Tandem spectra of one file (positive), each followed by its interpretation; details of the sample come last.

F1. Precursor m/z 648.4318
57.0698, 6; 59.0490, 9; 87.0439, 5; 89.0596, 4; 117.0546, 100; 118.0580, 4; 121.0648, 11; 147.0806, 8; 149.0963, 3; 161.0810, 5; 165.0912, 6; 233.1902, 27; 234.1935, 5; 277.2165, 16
C33H62NO11+; most likely C33H58O11 as [M+NH4]+. No structure assigned. (p = 1.00). Observed at 19.6 min.
Structure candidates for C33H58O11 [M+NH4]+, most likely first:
COC(=O)COCCOCCOCCOCCOCCOCCOCCOCCOc1ccc(C(C)(C)CC(C)(C)C)cc1 (in silico): 0.19
CCCCCCCCc1ccc(OCCOCCOCCOCCOCCOCCOCCOCCOCC(=O)OC)cc1: 0.04
none of these: 0.77
Fragment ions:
57.0698: C4H9+
59.0490: C3H7O+
87.0439: C4H7O2+
89.0596: C4H9O2+
117.0546: C5H9O3+
121.0648: C8H9O+
147.0806: C10H11O+
161.0810: C7H13O4+
165.0912: C10H13O2+
233.1902: C16H25O+
277.2165: C18H29O2+

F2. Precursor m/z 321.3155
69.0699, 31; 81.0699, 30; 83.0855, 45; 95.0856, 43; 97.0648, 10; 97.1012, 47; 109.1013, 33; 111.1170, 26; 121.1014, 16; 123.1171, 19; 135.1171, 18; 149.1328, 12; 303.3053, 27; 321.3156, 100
Ion formula C22H41O+; adduct and structure open. (p = 1.00). Observed at 22.2 min.
Fragment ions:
69.0699: C5H9+
81.0699: C6H9+
83.0855: C6H11+
95.0856: C7H11+
97.0648: C6H9O+
97.1012: C7H13+
109.1013: C8H13+
111.1170: C8H15+
121.1014: C9H13+
123.1171: C9H15+ loss of C13H26O
135.1171: C10H15+ loss of C12H26O
149.1328: C11H17+ loss of C11H24O
303.3053: C22H39+ loss of H2O
321.3156: C22H41O+ precursor

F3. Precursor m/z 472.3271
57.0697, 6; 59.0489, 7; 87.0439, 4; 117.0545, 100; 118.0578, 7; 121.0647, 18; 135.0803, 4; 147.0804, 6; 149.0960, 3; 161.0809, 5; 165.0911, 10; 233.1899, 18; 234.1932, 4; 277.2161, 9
C25H46NO7+; most likely C25H42O7 as [M+NH4]+. No structure assigned. (p = 0.97). Observed at 19.8 min.
Structure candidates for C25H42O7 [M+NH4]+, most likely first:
COC(=O)COCCOCCOCCOCCOc1ccc(C(C)(C)CC(C)(C)C)cc1 (in silico): 0.21
CCCCCCCCc1ccc(OCCOCCOCCOCCOCC(=O)OC)cc1: 0.04
none of these: 0.75
Fragment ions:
57.0697: C4H9+
59.0489: C3H7O+
117.0545: C5H9O3+
121.0647: C8H9O+
147.0804: C10H11O+
161.0809: C7H13O4+
165.0911: C10H13O2+
233.1899: C16H25O+
277.2161: C18H29O2+ loss of C7H17NO5

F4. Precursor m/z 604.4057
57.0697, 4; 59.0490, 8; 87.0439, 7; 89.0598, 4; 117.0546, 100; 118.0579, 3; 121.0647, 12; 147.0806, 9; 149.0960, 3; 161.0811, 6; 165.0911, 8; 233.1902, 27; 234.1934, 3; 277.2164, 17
C31H58NO10+; most likely C31H54O10 as [M+NH4]+. No structure assigned. (p = 1.00). Observed at 19.6 min.
Structure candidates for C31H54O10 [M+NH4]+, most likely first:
COC(=O)COCCOCCOCCOCCOCCOCCOCCOc1ccc(C(C)(C)CC(C)(C)C)cc1 (in silico): 0.17
CCCCCCCCc1ccc(OCCOCCOCCOCCOCCOCCOCCOCC(=O)OC)cc1: 0.10
none of these: 0.73
Fragment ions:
57.0697: C4H9+
59.0490: C3H7O+
87.0439: C4H7O2+
117.0546: C5H9O3+
121.0647: C8H9O+
147.0806: C10H11O+
161.0811: C7H13O4+
165.0911: C10H13O2+
233.1902: C16H25O+
277.2164: C18H29O2+

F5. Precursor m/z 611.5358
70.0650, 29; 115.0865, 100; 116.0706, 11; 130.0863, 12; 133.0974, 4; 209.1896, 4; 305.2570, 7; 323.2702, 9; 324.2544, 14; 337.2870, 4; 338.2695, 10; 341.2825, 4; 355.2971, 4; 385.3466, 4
C36H71N2O5+; most likely C36H70N2O5 as [M+H]+. No structure assigned. Class: Carboxylic acids and derivatives. (p = 0.95). Observed at 20.5 min.
Structure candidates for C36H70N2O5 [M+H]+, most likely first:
CCCCCCCCCCCCCCCC(=O)OC(CCCCCCC)CCCCCCC(=O)NC(CCCN)C(=O)O: 0.09
CCCCCCCCCCCCCCCC(=O)OC(CCCCCCCCCCCC)CC(=O)NC(CCCN)C(=O)O (in silico): 0.06
none of these: 0.85
Fragment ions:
70.0650: C4H8N+
115.0865: C5H11N2O+
116.0706: C5H10NO2+
130.0863: C6H12NO2+
133.0974: C5H13N2O2+
323.2702: C19H35N2O2+
324.2544: C19H34NO3+
338.2695: C20H36NO3+

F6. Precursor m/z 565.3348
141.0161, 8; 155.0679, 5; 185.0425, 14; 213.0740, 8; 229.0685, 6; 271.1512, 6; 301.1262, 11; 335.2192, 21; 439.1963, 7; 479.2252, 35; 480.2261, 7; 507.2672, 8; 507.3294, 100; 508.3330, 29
C29H50NaO9+; most likely C29H50O9 as [M+Na]+. No structure assigned. (p = 0.98). Observed at 19.4 min.
Structure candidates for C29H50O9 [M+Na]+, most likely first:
CCCCCCC(C)(C)c1ccc(OCCOCCOCCOCCOCCOCCOCC(=O)O)cc1 (in silico): 0.09
CCC(C)CCC(CC)c1ccc(OCCOCCOCCOCCOCCOCCOCC(=O)O)cc1: 0.05
none of these: 0.86
Fragment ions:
141.0161: C4H6NaO4+
155.0679: C6H12NaO3+
185.0425: C6H10NaO5+
213.0740: C8H14NaO5+
229.0685: C8H14NaO6+
271.1512: C12H24NaO5+
301.1262: C12H22NaO7+
335.2192: C18H32NaO4+
479.2252: C23H36NaO9+ loss of C6H14
507.3294: C27H48NaO7+ loss of C2H2O2

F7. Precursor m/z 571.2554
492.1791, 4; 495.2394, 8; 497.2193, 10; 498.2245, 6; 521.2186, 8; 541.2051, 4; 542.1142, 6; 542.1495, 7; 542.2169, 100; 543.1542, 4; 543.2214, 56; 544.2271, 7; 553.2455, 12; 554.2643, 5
C32H35N4O6+; most likely C32H34N4O6 as [M+H]+. No structure assigned. (p = 0.94). Observed at 20.0 min.
Fragment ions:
495.2394: C30H31N4O3+ loss of C2H4O3
497.2193: C29H29N4O4+ loss of C3H6O2
521.2186: C31H29N4O4+ loss of CH6O2
542.2169: C30H30N4O6+•
553.2455: C32H33N4O5+ loss of H2O

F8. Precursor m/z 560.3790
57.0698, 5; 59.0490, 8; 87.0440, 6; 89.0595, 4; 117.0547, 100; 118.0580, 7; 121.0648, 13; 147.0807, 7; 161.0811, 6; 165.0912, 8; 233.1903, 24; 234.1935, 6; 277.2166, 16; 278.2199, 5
C29H54NO9+; most likely C29H50O9 as [M+NH4]+. No structure assigned. (p = 0.98). Observed at 19.6 min.
Structure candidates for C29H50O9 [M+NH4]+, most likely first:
COC(=O)COCCOCCOCCOCCOCCOCCOc1ccc(C(C)(C)CC(C)(C)C)cc1 (in silico): 0.22
CCCCCCCCc1ccc(OCCOCCOCCOCCOCCOCCOCC(=O)OC)cc1: 0.04
none of these: 0.74
Fragment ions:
57.0698: C4H9+
59.0490: C3H7O+
87.0440: C4H7O2+
117.0547: C5H9O3+
121.0648: C8H9O+
147.0807: C10H11O+
161.0811: C7H13O4+
165.0912: C10H13O2+
233.1903: C16H25O+
277.2166: C18H29O2+

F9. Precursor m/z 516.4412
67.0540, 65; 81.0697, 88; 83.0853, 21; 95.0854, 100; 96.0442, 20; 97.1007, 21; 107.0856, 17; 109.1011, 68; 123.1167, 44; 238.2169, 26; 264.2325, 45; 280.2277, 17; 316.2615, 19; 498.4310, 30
Ion formula C33H58NO3+; adduct and structure open. (p = 0.95). Observed at 20.8 min.
Fragment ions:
67.0540: C5H7+
81.0697: C6H9+
83.0853: C6H11+
95.0854: C7H11+
96.0442: C5H6NO+
97.1007: C7H13+
107.0856: C8H11+
109.1011: C8H13+
123.1167: C9H15+
238.2169: C15H28NO+
264.2325: C17H30NO+
280.2277: C17H30NO2+
498.4310: C33H56NO2+ loss of H2O

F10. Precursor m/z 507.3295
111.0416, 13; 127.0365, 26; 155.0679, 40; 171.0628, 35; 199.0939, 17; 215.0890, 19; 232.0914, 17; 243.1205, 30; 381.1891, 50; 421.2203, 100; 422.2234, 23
C27H48NaO7+; most likely C27H48O7 as [M+Na]+. No structure assigned. (p = 0.93). Observed at 19.5 min.
Structure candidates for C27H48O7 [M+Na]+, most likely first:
CCCCCCC(C)(C)c1ccc(OCCOCCOCCOCCOCCOCCO)cc1: 0.48
CCC(C)(C)CC(C)(C)c1ccc(OCCOCCOCCOCCOCCOCCO)cc1 (in silico): 0.03
none of these: 0.49
Fragment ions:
111.0416: C4H8NaO2+
127.0365: C4H8NaO3+
155.0679: C6H12NaO3+
171.0628: C6H12NaO4+
199.0939: C8H16NaO4+
215.0890: C8H16NaO5+
243.1205: C10H20NaO5+
381.1891: C18H30NaO7+ loss of C9H18
421.2203: C21H34NaO7+ loss of C6H14

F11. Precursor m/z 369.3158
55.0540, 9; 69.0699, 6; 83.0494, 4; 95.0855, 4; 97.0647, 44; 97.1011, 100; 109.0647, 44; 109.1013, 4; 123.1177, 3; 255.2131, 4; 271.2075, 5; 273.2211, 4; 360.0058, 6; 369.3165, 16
C26H41O+; most likely C26H40O as [M+H]+. No structure assigned. (p = 0.96). Observed at 22.9 min.
Structure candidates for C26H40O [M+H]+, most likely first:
26,27-Dinorergosta-4,22-dien-3-one, CC(C)C=CC(C)C1CCC2C3CCC4=CC(=O)CCC4(C)C3CCC12C: 0.32
C=CCCCC(C)C1CCC2C3CCC4=CC(=O)CCC4(C)C3CCC12C: 0.06
none of these: 0.62
Fragment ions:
55.0540: C4H7+
69.0699: C5H9+
83.0494: C5H7O+
97.0647: C6H9O+
97.1011: C7H13+
109.0647: C7H9O+
273.2211: C19H29O+ loss of C7H12
369.3165: C26H41O+ precursor

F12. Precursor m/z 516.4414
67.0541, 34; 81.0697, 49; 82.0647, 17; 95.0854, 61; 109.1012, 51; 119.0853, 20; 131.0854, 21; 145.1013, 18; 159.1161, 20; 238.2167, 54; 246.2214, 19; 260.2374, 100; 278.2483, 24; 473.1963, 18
Ion formula C33H58NO3+; adduct and structure open. (p = 0.95). Observed at 22.3 min.
Fragment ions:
67.0541: C5H7+
81.0697: C6H9+
82.0647: C5H8N+
95.0854: C7H11+
109.1012: C8H13+
119.0853: C9H11+
131.0854: C10H11+
145.1013: C11H13+
159.1161: C12H15+
238.2167: C15H28NO+
246.2214: C17H28N+
260.2374: C18H30N+
278.2483: C18H32NO+

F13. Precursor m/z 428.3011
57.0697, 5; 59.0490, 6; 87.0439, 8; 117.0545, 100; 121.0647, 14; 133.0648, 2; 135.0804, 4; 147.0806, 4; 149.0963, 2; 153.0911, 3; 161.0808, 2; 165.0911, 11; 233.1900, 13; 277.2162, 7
Ion formula C23H42NO6+; adduct and structure open. (p = 1.00). Observed at 19.9 min.
Fragment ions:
57.0697: C4H9+
59.0490: C3H7O+
87.0439: C4H7O2+
117.0545: C5H9O3+
121.0647: C8H9O+
135.0804: C9H11O+
165.0911: C10H13O2+
233.1900: C16H25O+ loss of C7H17NO5
277.2162: C18H29O2+ loss of C5H13NO4

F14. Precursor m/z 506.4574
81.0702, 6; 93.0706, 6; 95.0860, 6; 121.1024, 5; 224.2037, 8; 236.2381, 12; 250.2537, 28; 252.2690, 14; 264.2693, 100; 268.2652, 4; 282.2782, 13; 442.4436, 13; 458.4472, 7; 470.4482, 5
[M+H]+ of Cer 18:1;O2/14:2, C32H59NO3 (rule-based lipid annotation). Observed at 22.7 min.
Fragment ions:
81.0702: C6H9+
93.0706: C7H9+
95.0860: C7H11+
236.2381: C16H30N+
250.2537: C17H32N+
252.2690: C17H34N+
264.2693: C18H34N+
282.2782: C18H36NO+

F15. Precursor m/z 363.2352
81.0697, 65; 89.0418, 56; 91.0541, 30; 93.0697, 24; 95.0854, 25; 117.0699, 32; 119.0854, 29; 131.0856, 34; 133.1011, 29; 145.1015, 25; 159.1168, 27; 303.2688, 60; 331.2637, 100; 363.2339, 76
Level 4: C22H35O2S+. Observed at 21.2 min.
Fragment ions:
81.0697: C6H9+
89.0418: C4H9S+
91.0541: C7H7+
93.0697: C7H9+
95.0854: C7H11+
117.0699: C9H9+
119.0854: C9H11+
131.0856: C10H11+
133.1011: C10H13+
145.1015: C11H13+
159.1168: C12H15+
303.2688: C21H35O+ loss of COS
331.2637: C22H35O2+ loss of S
363.2339: C22H35O2S+ precursor

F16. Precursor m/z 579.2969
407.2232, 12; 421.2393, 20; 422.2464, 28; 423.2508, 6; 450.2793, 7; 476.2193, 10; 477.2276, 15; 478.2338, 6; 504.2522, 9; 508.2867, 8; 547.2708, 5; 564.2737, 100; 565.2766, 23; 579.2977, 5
C35H39N4O4+; most likely C35H38N4O4 as [M+H]+. No structure assigned. (p = 0.93). Observed at 22.5 min.
Structure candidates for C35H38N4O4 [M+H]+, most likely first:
CCC1=C(C)C2=NC1=CC1=C(C)C3=C(O)CC(=C4NC(=C(C)C5=NC(=C2)C(C(C)=O)=C5C)C(C)C4CCC(=O)OC)C3=N1: 0.13
CCC(O)=C1C2=NC(=C1C)C=C1NC(=C3CC(=O)C4=C(C)C(=CC5=NC(=C2)C(C)=C5CC)N=C34)C(CCC(=O)OC)C1C: 0.06
none of these: 0.81
Fragment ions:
421.2393: C28H29N4+ loss of C7H10O4
450.2793: C32H36NO+ loss of C3H3N3O3
476.2193: C30H28N4O2+•
477.2276: C30H29N4O2+ loss of C5H10O2
508.2867: C34H38NO3+ loss of CHN3O
547.2708: C34H35N4O3+ loss of CH4O
564.2737: C34H36N4O4+•
579.2977: C35H39N4O4+ precursor

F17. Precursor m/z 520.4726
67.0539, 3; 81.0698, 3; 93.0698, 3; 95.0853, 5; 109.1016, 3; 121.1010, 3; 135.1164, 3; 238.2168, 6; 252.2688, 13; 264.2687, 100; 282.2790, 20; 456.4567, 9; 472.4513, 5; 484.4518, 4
Level 3: Cer 18:1;O2/15:2 | C33H61NO3 | [M+H]+. Observed at 23.0 min.
Fragment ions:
95.0853: C7H11+
238.2168: C15H28NO+
252.2688: C17H34N+
264.2687: C18H34N+
282.2790: C18H36NO+
456.4567: C32H58N+ loss of CH2O2 + H2O
472.4513: C32H58NO+ loss of CH4O2

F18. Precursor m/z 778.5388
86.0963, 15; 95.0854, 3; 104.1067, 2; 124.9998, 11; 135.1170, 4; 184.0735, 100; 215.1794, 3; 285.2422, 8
Level 3: PC 36:6 | C44H76NO8P | [M+H]+. Observed at 22.4 min.
Fragment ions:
86.0963: C5H12N+
124.9998: C2H6O4P+
184.0735: C5H15NO4P+
285.2422: C17H33O3+

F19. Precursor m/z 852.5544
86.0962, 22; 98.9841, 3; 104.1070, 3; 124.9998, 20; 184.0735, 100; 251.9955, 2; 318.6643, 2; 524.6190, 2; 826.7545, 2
Lipid: PC 42:11 (C50H78NO8P, [M+H]+). Sum composition; the individual chains are not resolved. Observed at 22.1 min.
Fragment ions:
86.0962: C5H12N+
124.9998: C2H6O4P+
184.0735: C5H15NO4P+

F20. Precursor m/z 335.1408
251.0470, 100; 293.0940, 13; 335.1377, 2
C18H24O4P+; most likely C18H23O4P as [M+H]+. No structure assigned. (p = 0.98). Observed at 21.2 min.
Structure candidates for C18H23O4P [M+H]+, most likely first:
bis(2-propan-2-ylphenyl) hydrogen phosphate, CC(C)c1ccccc1OP(=O)(O)Oc1ccccc1C(C)C: 0.06
bis(4-propan-2-ylphenyl) hydrogen phosphate, CC(C)c1ccc(OP(=O)(O)Oc2ccc(C(C)C)cc2)cc1: 0.06
bis(3-propan-2-ylphenyl) hydrogen phosphate, CC(C)c1cccc(OP(=O)(O)Oc2cccc(C(C)C)c2)c1: 0.06
none of these: 0.82
Fragment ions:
251.0470: C12H12O4P+ loss of C6H12
293.0940: C15H18O4P+ loss of C3H6
335.1377: C18H24O4P+ precursor

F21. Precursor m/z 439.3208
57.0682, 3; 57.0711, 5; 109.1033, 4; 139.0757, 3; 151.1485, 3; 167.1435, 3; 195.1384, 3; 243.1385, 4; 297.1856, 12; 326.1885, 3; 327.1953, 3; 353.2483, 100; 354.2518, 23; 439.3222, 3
Ion formula C29H43O3+; adduct and structure open. (p = 0.97). Observed at 21.1 min.
Fragment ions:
243.1385: C16H19O2+ loss of C13H24O
297.1856: C20H25O2+ loss of C9H18O
353.2483: C24H33O2+ loss of C5H10O
439.3222: C29H43O3+ precursor

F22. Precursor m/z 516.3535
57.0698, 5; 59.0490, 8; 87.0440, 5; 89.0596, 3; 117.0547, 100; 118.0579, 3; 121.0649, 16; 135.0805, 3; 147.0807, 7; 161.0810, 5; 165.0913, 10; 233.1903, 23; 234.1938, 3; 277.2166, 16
C27H50NO8+; most likely C27H46O8 as [M+NH4]+. No structure assigned. Class: Benzene and substituted derivatives. (p = 0.98). Observed at 19.7 min.
Structure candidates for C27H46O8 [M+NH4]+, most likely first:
COC(=O)COCCOCCOCCOCCOCCOc1ccc(C(C)(C)CC(C)(C)C)cc1 (in silico): 0.23
none of these: 0.77
Fragment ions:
57.0698: C4H9+
59.0490: C3H7O+
87.0440: C4H7O2+
117.0547: C5H9O3+
121.0649: C8H9O+
147.0807: C10H11O+
161.0810: C7H13O4+
165.0913: C10H13O2+
233.1903: C16H25O+
277.2166: C18H29O2+

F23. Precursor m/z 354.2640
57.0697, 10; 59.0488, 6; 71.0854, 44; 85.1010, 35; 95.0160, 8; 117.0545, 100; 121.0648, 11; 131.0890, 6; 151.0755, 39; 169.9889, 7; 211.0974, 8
Ion formula C20H36NO4+; adduct and structure open. (p = 1.00). Observed at 20.5 min.
Fragment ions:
57.0697: C4H9+
59.0488: C3H7O+
71.0854: C5H11+
85.1010: C6H13+
117.0545: C5H9O3+
121.0648: C8H9O+
151.0755: C9H11O2+
211.0974: C11H15O4+ loss of C9H21N

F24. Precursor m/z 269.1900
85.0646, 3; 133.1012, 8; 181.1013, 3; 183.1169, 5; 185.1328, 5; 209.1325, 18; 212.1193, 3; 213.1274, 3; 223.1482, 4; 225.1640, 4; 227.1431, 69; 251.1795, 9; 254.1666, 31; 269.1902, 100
Ion formula C19H25O+; adduct and structure open. (p = 1.00). Observed at 19.8 min.
Fragment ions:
85.0646: C5H9O+ loss of C14H16
133.1012: C10H13+ loss of C9H12O
181.1013: C14H13+ loss of C5H12O
183.1169: C14H15+ loss of C5H10O
185.1328: C14H17+ loss of C5H8O
209.1325: C16H17+ loss of C3H8O
213.1274: C15H17O+ loss of C4H8
223.1482: C17H19+ loss of C2H6O
225.1640: C17H21+ loss of C2H4O
227.1431: C16H19O+ loss of C3H6
251.1795: C19H23+ loss of H2O
254.1666: C18H22O+•
269.1902: C19H25O+ precursor

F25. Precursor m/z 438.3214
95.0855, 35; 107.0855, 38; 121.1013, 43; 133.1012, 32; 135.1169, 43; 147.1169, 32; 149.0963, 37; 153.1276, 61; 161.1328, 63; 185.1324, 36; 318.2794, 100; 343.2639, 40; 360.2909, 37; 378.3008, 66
Ion formula C25H44NO5+; adduct and structure open. (p = 1.00). Observed at 19.7 min.
Fragment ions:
95.0855: C7H11+
107.0855: C8H11+
121.1013: C9H13+
133.1012: C10H13+
135.1169: C10H15+
147.1169: C11H15+
149.0963: C10H13O+
153.1276: C10H17O+
161.1328: C12H17+
185.1324: C14H17+
318.2794: C21H36NO+ loss of C4H8O4
343.2639: C23H35O2+ loss of C2H9NO3
360.2909: C23H38NO2+ loss of C2H6O3
378.3008: C23H40NO3+ loss of C2H4O2

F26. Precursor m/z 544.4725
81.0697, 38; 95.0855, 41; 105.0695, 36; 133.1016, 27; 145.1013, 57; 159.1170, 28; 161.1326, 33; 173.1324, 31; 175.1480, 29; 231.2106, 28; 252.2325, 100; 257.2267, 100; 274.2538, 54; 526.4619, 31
Ion formula C35H62NO3+; adduct and structure open. (p = 0.97). Observed at 23.1 min.
Fragment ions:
81.0697: C6H9+
95.0855: C7H11+
105.0695: C8H9+
133.1016: C10H13+
145.1013: C11H13+
159.1170: C12H15+
161.1326: C12H17+
173.1324: C13H17+
175.1480: C13H19+
231.2106: C17H27+
252.2325: C16H30NO+
257.2267: C19H29+
274.2538: C19H32N+
526.4619: C35H60NO2+ loss of H2O

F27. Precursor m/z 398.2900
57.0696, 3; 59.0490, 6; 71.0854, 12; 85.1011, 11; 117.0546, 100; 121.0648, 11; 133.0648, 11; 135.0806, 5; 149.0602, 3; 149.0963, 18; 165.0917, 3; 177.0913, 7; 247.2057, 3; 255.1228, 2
Ion formula C22H40NO5+; adduct and structure open. Class: Phenol ethers. (p = 1.00). Observed at 20.6 min.
Fragment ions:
59.0490: C3H7O+
71.0854: C5H11+
85.1011: C6H13+
117.0546: C5H9O3+
121.0648: C8H9O+
133.0648: C9H9O+
135.0806: C9H11O+
149.0963: C10H13O+
177.0913: C11H13O2+

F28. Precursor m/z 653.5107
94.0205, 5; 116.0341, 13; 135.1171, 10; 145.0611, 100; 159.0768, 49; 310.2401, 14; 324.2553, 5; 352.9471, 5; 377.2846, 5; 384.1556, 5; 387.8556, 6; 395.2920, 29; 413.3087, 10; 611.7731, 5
C37H69N2O7+; most likely C37H68N2O7 as [M+H]+. No structure assigned. (p = 0.93). Observed at 23.2 min.
Structure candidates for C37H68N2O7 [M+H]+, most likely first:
CC(C)CCCCCCCC=CCCC(=O)OC(CCCCCCCCCCCC(C)C)CC(=O)NCC(=O)NC(CO)C(=O)O: 0.46
CCCCCC=CCCCCCCCC(=O)OC(CCCCCCCC)CCCCCCCC(=O)NCC(=O)NC(CO)C(=O)O: 0.09
none of these: 0.45
Fragment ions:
116.0341: C4H6NO3+
135.1171: C10H15+
145.0611: C5H9N2O3+
159.0768: C6H11N2O3+
310.2401: C21H30N2+•
395.2920: C22H39N2O4+

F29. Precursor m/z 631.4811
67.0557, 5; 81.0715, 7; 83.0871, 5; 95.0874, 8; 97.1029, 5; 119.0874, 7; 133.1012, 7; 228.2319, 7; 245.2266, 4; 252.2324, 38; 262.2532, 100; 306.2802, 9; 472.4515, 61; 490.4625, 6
Lipid PE-Cer 32:2;O2 (C34H67N2O6P, [M+H]+); chains and positions are not fixed. (p = 0.96). Observed at 21.5 min.
Fragment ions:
133.1012: C10H13+
228.2319: C14H30NO+
245.2266: C18H29+
252.2324: C16H30NO+
262.2532: C18H32N+
306.2802: C20H36NO+
472.4515: C32H58NO+ loss of C2H10NO5P
490.4625: C32H60NO2+ loss of C2H8NO4P

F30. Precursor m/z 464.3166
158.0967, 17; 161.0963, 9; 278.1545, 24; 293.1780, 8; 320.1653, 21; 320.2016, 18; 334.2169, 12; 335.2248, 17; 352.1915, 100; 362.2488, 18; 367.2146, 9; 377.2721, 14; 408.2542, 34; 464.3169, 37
Ion formula C30H42NO3+; adduct and structure open. (p = 0.92). Observed at 21.2 min.
Fragment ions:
158.0967: C11H12N+
161.0963: C11H13O+
278.1545: C19H20NO+ loss of C11H22O2
320.1653: C21H22NO2+ loss of C9H20O
320.2016: C22H26NO+ loss of C8H16O2
334.2169: C23H28NO+ loss of C7H14O2
335.2248: C23H29NO+•
352.1915: C22H26NO3+ loss of C8H16
362.2488: C25H32NO+ loss of C5H10O2
377.2721: C26H35NO+•
408.2542: C26H34NO3+ loss of C4H8
464.3169: C30H42NO3+ precursor

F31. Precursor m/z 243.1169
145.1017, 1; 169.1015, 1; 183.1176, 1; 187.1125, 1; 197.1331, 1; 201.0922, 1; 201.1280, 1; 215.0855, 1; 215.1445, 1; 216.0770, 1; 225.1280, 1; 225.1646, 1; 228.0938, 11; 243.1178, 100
Ion formula C19H15+; adduct and structure open. (p = 0.94). Observed at 20.1 min.
Fragment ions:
215.0855: C17H11+ loss of C2H4
228.0938: C18H12+•
243.1178: C19H15+ precursor

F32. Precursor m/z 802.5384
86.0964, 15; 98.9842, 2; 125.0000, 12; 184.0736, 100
[M+H]+ of PC 38:8, C46H76NO8P (rule-based lipid annotation). Observed at 21.9 min.
Fragment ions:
86.0964: C5H12N+
125.0000: C2H6O4P+
184.0736: C5H15NO4P+

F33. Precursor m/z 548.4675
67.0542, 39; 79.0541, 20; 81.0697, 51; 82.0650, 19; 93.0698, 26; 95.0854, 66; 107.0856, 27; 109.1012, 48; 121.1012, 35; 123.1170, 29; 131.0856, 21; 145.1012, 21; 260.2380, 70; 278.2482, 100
Ion formula C34H62NO4+; adduct and structure open. (p = 1.00). Observed at 19.7 min.
Fragment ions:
67.0542: C5H7+
79.0541: C6H7+
81.0697: C6H9+
82.0650: C5H8N+
93.0698: C7H9+
95.0854: C7H11+
107.0856: C8H11+
109.1012: C8H13+
121.1012: C9H13+
123.1170: C9H15+
131.0856: C10H11+
145.1012: C11H13+
260.2380: C18H30N+
278.2482: C18H32NO+

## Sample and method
Source given for the study: environmental samples
Acquired on: Q Exactive
Preparation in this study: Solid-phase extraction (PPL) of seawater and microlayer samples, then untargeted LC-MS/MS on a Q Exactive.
Material: total organic matter
Setting: seaspray mesocosm
Extract: solid-phase extraction (PPL)
Title: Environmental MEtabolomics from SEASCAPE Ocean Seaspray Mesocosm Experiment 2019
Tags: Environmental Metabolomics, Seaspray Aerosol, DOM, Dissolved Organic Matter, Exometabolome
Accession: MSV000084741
